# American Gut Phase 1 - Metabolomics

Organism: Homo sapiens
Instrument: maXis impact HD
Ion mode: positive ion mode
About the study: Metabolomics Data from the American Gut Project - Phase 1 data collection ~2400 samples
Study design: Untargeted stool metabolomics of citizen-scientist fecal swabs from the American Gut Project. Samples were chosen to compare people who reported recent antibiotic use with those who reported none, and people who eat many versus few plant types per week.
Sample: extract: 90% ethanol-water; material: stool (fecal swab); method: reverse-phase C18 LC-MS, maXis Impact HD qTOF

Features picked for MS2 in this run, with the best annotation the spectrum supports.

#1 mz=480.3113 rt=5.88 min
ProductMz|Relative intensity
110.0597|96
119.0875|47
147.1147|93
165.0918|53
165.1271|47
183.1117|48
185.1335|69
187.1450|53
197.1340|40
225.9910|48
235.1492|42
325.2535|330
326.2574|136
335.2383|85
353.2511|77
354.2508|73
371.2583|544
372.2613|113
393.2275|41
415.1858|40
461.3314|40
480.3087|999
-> Unknown.

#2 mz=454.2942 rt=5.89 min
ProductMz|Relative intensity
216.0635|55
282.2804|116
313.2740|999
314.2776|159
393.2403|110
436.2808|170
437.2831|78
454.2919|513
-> Lipid: LPE 16:0 (C21H44NO7P, [M+H]+). The spectrum gives chain length, not branching or attachment site.
Fragment ions: 454.2919 = precursor | 393.2403 = C19H38O6P+ | 313.2740 = C19H37O3+ | 282.2804 = C18H36NO+ | 216.0635 = C5H15NO6P+

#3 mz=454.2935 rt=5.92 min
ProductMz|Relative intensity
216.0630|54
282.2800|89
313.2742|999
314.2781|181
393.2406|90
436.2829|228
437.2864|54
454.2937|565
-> lysophosphatidylethanolamine; LPE 16:0; C21H44NO7P; [M+H]+.
Fragment ions: 454.2937 = precursor | 436.2829 = C21H43NO6P+ | 393.2406 = C19H38O6P+ | 313.2742 = C19H37O3+ | 282.2800 = C18H36NO+ | 216.0630 = C5H15NO6P+

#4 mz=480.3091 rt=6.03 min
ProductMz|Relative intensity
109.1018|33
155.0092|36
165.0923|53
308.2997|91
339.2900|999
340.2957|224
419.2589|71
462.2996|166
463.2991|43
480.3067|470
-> Fragments are those of a lysophosphatidylethanolamine. Mass fits LPE 18:1, C23H46NO7P, as [M+H]+.
Fragment ions: 480.3067 = precursor | 462.2996 = C23H45NO6P+ | 419.2589 = C21H40O6P+ | 339.2900 = C21H39O3+ | 165.0923 = C10H13O2+

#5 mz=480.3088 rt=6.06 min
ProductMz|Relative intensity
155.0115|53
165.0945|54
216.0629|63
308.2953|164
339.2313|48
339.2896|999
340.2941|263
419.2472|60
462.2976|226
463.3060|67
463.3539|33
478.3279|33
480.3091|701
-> Fragments are those of a lysophosphatidylethanolamine. Mass fits LPE 18:1, C23H46NO7P, as [M+H]+.
Fragment ions: 480.3091 = precursor | 462.2976 = C23H45NO6P+ | 339.2896 = C21H39O3+ | 339.2313 = C16H36O5P+ | 308.2953 = C20H38NO+ | 216.0629 = C5H15NO6P+ | 155.0115 = C3H8O5P+

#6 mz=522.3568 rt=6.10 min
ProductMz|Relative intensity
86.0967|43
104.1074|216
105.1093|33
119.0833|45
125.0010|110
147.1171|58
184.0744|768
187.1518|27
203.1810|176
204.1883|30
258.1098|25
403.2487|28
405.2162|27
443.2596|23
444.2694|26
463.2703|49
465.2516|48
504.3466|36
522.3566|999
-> Lipid: LPC 18:1 (C26H52NO7P, [M+H]+).
Fragment ions: 522.3566 = precursor | 504.3466 = C26H51NO6P+ | 203.1810 = C15H23+ | 184.0744 = C5H15NO4P+ | 147.1171 = C11H15+ | 125.0010 = C2H6O4P+ | 104.1074 = C5H14NO+ | 86.0967 = C5H12N+

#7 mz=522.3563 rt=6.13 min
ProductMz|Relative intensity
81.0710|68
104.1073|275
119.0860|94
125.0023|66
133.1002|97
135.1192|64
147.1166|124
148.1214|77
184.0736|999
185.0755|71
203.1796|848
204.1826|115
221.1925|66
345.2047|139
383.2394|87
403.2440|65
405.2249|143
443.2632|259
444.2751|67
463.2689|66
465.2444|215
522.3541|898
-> lysophosphatidylcholine; LPC 18:1; C26H52NO7P; [M+H]+.
Fragment ions: 345.2047 = C14H34O7P+ | 203.1796 = C15H23+ | 184.0736 = C5H15NO4P+ | 147.1166 = C11H15+ | 119.0860 = C9H11+ | 104.1073 = C5H14NO+ | 81.0710 = C6H9+

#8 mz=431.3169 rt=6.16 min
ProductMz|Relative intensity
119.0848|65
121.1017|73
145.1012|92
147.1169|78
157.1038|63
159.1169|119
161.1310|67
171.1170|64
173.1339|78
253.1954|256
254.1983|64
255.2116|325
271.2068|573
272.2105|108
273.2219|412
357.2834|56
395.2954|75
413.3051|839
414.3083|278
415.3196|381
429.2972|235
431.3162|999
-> Composition C27H43O4+; not identified further.
Fragment ions: 431.3162 = precursor | 413.3051 = C27H41O3+ | 395.2954 = C27H39O2+ | 273.2219 = C19H29O+ | 271.2068 = C19H27O+ | 255.2116 = C19H27+ | 253.1954 = C19H25+ | 173.1339 = C13H17+ | 171.1170 = C13H15+ | 159.1169 = C12H15+ | 147.1169 = C11H15+ | 145.1012 = C11H13+ | 121.1017 = C9H13+

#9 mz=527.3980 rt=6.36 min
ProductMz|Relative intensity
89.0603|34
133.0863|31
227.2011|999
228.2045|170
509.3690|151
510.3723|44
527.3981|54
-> No annotation.

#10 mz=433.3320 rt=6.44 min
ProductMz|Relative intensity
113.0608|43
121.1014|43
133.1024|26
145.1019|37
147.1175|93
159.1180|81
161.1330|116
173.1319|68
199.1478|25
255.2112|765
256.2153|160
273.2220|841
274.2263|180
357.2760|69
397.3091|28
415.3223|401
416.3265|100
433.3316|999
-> Composition C27H45O4+; not identified further.
Fragment ions: 433.3316 = precursor | 415.3223 = C27H43O3+ | 273.2220 = C19H29O+ | 255.2112 = C19H27+ | 161.1330 = C12H17+ | 159.1180 = C12H15+ | 147.1175 = C11H15+ | 145.1019 = C11H13+ | 121.1014 = C9H13+ | 113.0608 = C6H9O2+

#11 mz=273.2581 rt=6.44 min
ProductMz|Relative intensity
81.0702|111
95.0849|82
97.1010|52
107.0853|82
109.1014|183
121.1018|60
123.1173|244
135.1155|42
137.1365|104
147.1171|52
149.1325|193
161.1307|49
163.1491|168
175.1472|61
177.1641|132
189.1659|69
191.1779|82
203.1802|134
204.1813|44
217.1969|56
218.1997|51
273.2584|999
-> Composition C20H33+; not identified further.
Fragment ions: 273.2584 = precursor | 217.1969 = C16H25+ | 203.1802 = C15H23+ | 177.1641 = C13H21+ | 163.1491 = C12H19+ | 149.1325 = C11H17+ | 147.1171 = C11H15+ | 123.1173 = C9H15+ | 121.1018 = C9H13+ | 109.1014 = C8H13+ | 107.0853 = C8H11+ | 97.1010 = C7H13+ | 95.0849 = C7H11+ | 81.0702 = C6H9+

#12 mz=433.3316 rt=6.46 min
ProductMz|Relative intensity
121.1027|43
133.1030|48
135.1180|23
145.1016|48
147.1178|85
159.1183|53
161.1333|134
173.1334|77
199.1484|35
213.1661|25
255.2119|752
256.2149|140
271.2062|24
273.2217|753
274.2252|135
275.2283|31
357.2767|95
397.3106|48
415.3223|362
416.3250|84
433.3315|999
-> Composition C27H45O4+; not identified further.
Fragment ions: 433.3315 = precursor | 415.3223 = C27H43O3+ | 397.3106 = C27H41O2+ | 273.2217 = C19H29O+ | 255.2119 = C19H27+ | 199.1484 = C15H19+ | 173.1334 = C13H17+ | 161.1333 = C12H17+ | 159.1183 = C12H15+ | 147.1178 = C11H15+ | 145.1016 = C11H13+

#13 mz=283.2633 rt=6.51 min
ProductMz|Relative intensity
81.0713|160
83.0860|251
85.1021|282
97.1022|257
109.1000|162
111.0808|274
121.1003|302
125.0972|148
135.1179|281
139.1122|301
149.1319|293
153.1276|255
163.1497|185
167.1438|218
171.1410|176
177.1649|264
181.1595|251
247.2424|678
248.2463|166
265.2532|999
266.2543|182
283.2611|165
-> Composition C18H35O2+; not identified further.
Fragment ions: 283.2611 = precursor | 265.2532 = C18H33O+ | 247.2424 = C18H31+ | 181.1595 = C12H21O+ | 167.1438 = C11H19O+ | 153.1276 = C10H17O+ | 139.1122 = C9H15O+ | 135.1179 = C10H15+ | 125.0972 = C8H13O+ | 111.0808 = C7H11O+ | 97.1022 = C7H13+ | 85.1021 = C6H13+ | 83.0860 = C6H11+

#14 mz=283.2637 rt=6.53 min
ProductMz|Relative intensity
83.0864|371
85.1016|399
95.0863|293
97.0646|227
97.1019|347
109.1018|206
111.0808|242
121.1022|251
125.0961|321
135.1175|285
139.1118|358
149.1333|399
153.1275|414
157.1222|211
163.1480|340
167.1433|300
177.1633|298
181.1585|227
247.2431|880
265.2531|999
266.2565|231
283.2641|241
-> Composition C18H35O2+; not identified further.
Fragment ions: 283.2641 = precursor | 265.2531 = C18H33O+ | 247.2431 = C18H31+ | 181.1585 = C12H21O+ | 167.1433 = C11H19O+ | 157.1222 = C9H17O2+ | 153.1275 = C10H17O+ | 149.1333 = C11H17+ | 139.1118 = C9H15O+ | 135.1175 = C10H15+ | 125.0961 = C8H13O+ | 121.1022 = C9H13+ | 111.0808 = C7H11O+ | 109.1018 = C8H13+ | 97.1019 = C7H13+ | 97.0646 = C6H9O+ | 95.0863 = C7H11+ | 85.1016 = C6H13+ | 83.0864 = C6H11+

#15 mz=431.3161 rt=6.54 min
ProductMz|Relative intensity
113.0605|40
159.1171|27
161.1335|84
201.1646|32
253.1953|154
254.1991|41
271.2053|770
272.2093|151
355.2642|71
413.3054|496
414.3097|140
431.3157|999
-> Composition C27H43O4+; not identified further. Likely class: Steroids and steroid derivatives.
Fragment ions: 431.3157 = precursor | 413.3054 = C27H41O3+ | 355.2642 = C24H35O2+ | 271.2053 = C19H27O+ | 253.1953 = C19H25+ | 201.1646 = C15H21+ | 161.1335 = C12H17+ | 113.0605 = C6H9O2+

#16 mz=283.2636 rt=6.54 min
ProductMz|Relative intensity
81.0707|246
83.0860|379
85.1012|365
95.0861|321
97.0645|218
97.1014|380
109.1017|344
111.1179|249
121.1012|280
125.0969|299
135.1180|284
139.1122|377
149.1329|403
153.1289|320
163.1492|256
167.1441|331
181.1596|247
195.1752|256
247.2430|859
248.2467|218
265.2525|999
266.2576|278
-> Composition C18H35O2+; not identified further.
Fragment ions: 265.2525 = C18H33O+ | 247.2430 = C18H31+ | 195.1752 = C13H23O+ | 181.1596 = C12H21O+ | 167.1441 = C11H19O+ | 153.1289 = C10H17O+ | 149.1329 = C11H17+ | 139.1122 = C9H15O+ | 135.1180 = C10H15+ | 125.0969 = C8H13O+ | 121.1012 = C9H13+ | 111.1179 = C8H15+ | 109.1017 = C8H13+ | 97.1014 = C7H13+ | 97.0645 = C6H9O+ | 95.0861 = C7H11+ | 85.1012 = C6H13+ | 83.0860 = C6H11+ | 81.0707 = C6H9+

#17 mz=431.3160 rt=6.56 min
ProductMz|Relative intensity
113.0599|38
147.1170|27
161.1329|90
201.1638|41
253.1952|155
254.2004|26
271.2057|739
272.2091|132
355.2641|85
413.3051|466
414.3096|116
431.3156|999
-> Composition C27H43O4+; not identified further. Likely class: Steroids and steroid derivatives.
Fragment ions: 431.3156 = precursor | 413.3051 = C27H41O3+ | 355.2641 = C24H35O2+ | 271.2057 = C19H27O+ | 253.1952 = C19H25+ | 201.1638 = C15H21+ | 161.1329 = C12H17+ | 113.0599 = C6H9O2+

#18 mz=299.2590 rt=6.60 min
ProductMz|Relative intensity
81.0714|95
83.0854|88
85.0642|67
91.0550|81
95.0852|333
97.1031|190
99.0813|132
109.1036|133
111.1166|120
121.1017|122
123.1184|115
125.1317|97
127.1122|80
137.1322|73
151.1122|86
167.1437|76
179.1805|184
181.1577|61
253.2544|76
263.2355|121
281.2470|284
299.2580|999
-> Composition C18H35O3+; not identified further.
Fragment ions: 299.2580 = precursor | 281.2470 = C18H33O2+ | 253.2544 = C17H33O+ | 179.1805 = C13H23+ | 167.1437 = C11H19O+ | 151.1122 = C10H15O+ | 137.1322 = C10H17+ | 127.1122 = C8H15O+ | 121.1017 = C9H13+ | 111.1166 = C8H15+ | 99.0813 = C6H11O+ | 95.0852 = C7H11+ | 91.0550 = C7H7+ | 85.0642 = C5H9O+ | 83.0854 = C6H11+

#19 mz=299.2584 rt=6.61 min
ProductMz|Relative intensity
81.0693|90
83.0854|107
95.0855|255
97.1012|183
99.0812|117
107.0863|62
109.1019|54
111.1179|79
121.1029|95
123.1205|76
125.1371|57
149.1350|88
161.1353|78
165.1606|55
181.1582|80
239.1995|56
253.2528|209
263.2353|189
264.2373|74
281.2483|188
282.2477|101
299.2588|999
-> Composition C18H35O3+; not identified further.
Candidates for C18H34O3 [M+H]+, with the chance of each: FA 18:1+1O, CCCCCCCCC1OC1CCCCCCCC(=O)O (0.22) | 12-Oxooctadecanoic acid, CCCCCCC(=O)CCCCCCCCCCC(=O)O (0.03) | something else (0.75)
Fragment ions: 299.2588 = precursor | 281.2483 = C18H33O2+ | 253.2528 = C17H33O+ | 181.1582 = C12H21O+ | 111.1179 = C8H15+ | 109.1019 = C8H13+ | 107.0863 = C8H11+ | 99.0812 = C6H11O+ | 97.1012 = C7H13+ | 95.0855 = C7H11+ | 83.0854 = C6H11+ | 81.0693 = C6H9+

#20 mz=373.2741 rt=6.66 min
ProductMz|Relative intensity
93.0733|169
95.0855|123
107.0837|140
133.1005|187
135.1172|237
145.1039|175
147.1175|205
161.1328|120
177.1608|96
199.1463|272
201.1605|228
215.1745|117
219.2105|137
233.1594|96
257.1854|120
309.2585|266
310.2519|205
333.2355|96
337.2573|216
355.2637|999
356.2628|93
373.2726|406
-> Composition C24H37O3+; not identified further. Likely class: Steroids and steroid derivatives.
Fragment ions: 373.2726 = precursor | 355.2637 = C24H35O2+ | 309.2585 = C23H33+ | 219.2105 = C16H27+ | 161.1328 = C12H17+ | 147.1175 = C11H15+ | 135.1172 = C10H15+ | 95.0855 = C7H11+

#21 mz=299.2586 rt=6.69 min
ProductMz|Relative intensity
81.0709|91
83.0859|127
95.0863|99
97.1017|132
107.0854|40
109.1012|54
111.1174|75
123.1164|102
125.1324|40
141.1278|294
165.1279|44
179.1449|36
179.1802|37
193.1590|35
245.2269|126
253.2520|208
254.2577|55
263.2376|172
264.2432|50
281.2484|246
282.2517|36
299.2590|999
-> Composition C18H35O3+; not identified further. Likely class: Fatty Acyls.
Fragment ions: 299.2590 = precursor | 281.2484 = C18H33O2+ | 263.2376 = C18H31O+ | 253.2520 = C17H33O+ | 245.2269 = C18H29+ | 179.1802 = C13H23+ | 141.1278 = C9H17O+ | 125.1324 = C9H17+ | 123.1164 = C9H15+ | 111.1174 = C8H15+ | 109.1012 = C8H13+ | 107.0854 = C8H11+ | 97.1017 = C7H13+ | 95.0863 = C7H11+ | 83.0859 = C6H11+ | 81.0709 = C6H9+

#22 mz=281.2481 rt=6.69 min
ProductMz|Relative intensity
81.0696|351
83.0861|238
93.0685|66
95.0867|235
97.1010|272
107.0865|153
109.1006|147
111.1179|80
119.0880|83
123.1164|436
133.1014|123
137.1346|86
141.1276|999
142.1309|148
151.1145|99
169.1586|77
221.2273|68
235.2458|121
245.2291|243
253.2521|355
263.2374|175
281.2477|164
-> Composition C18H33O2+; not identified further.
Fragment ions: 281.2477 = precursor | 263.2374 = C18H31O+ | 253.2521 = C17H33O+ | 221.2273 = C16H29+ | 169.1586 = C11H21O+ | 141.1276 = C9H17O+ | 133.1014 = C10H13+ | 123.1164 = C9H15+ | 111.1179 = C8H15+ | 109.1006 = C8H13+ | 107.0865 = C8H11+ | 97.1010 = C7H13+ | 95.0867 = C7H11+ | 83.0861 = C6H11+ | 81.0696 = C6H9+

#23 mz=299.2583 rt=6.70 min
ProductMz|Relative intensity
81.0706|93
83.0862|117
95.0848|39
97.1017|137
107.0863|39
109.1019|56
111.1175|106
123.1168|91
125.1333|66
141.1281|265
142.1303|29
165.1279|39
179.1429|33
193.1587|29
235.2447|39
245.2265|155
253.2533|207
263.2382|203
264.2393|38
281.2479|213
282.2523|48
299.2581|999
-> Composition C18H35O3+; not identified further. Likely class: Fatty Acyls.
Fragment ions: 299.2581 = precursor | 281.2479 = C18H33O2+ | 263.2382 = C18H31O+ | 253.2533 = C17H33O+ | 245.2265 = C18H29+ | 141.1281 = C9H17O+ | 125.1333 = C9H17+ | 123.1168 = C9H15+ | 111.1175 = C8H15+ | 109.1019 = C8H13+ | 107.0863 = C8H11+ | 97.1017 = C7H13+ | 83.0862 = C6H11+ | 81.0706 = C6H9+

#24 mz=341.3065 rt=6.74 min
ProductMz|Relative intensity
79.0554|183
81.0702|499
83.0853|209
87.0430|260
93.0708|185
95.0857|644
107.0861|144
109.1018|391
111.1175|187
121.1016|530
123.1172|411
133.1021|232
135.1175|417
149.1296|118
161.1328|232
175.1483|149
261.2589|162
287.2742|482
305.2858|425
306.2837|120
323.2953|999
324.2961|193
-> Ion C21H41O3+, likely [M+H]+ of C21H40O3; structure open.
Candidates for C21H40O3 [M+H]+, with the chance of each: henicosa-12,15-diene-1,2,4-triol, CCCCCC=CCC=CCCCCCCCC(O)CC(O)CO (0.27) | henicosa-12,15-diene-1,2,3-triol, CCCCCC=CCC=CCCCCCCCCC(O)C(O)CO (0.05) | something else (0.68)
Fragment ions: 323.2953 = C21H39O2+ | 305.2858 = C21H37O+ | 287.2742 = C21H35+ | 261.2589 = C19H33+ | 175.1483 = C13H19+ | 161.1328 = C12H17+ | 135.1175 = C10H15+ | 133.1021 = C10H13+ | 123.1172 = C9H15+ | 121.1016 = C9H13+ | 111.1175 = C8H15+ | 109.1018 = C8H13+ | 107.0861 = C8H11+ | 95.0857 = C7H11+ | 93.0708 = C7H9+ | 83.0853 = C6H11+ | 81.0702 = C6H9+ | 79.0554 = C6H7+

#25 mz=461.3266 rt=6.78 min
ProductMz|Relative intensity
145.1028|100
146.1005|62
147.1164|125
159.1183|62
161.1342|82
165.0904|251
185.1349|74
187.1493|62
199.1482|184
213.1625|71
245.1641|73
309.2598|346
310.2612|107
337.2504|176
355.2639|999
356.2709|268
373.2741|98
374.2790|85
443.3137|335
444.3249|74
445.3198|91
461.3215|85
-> Composition C28H45O5+; not identified further. Likely class: Steroids and steroid derivatives.
Candidates for C28H44O5 [M+H]+, with the chance of each: CCOC(=O)C1CCC2(C)C(CCC3C2CC(=O)C2(C)C(C(C)CCC(=O)OC)CCC32)C1 (0.20) | CCOC(=O)CCC(C)C1CCC2C3CCC4CC(OC(C)=O)CCC4(C)C3CC(=O)C12C (0.05) | CCC(=O)OC1CCC2(C)C(CC(=O)C3C2CCC2(C)C(C(C)CCC(=O)OC)CCC32)C1 (0.04) | something else (0.71)
Fragment ions: 373.2741 = C24H37O3+ | 356.2709 = C24H36O2+• | 355.2639 = C24H35O2+ | 309.2598 = C23H33+ | 199.1482 = C15H19+ | 187.1493 = C14H19+ | 159.1183 = C12H15+ | 147.1164 = C11H15+
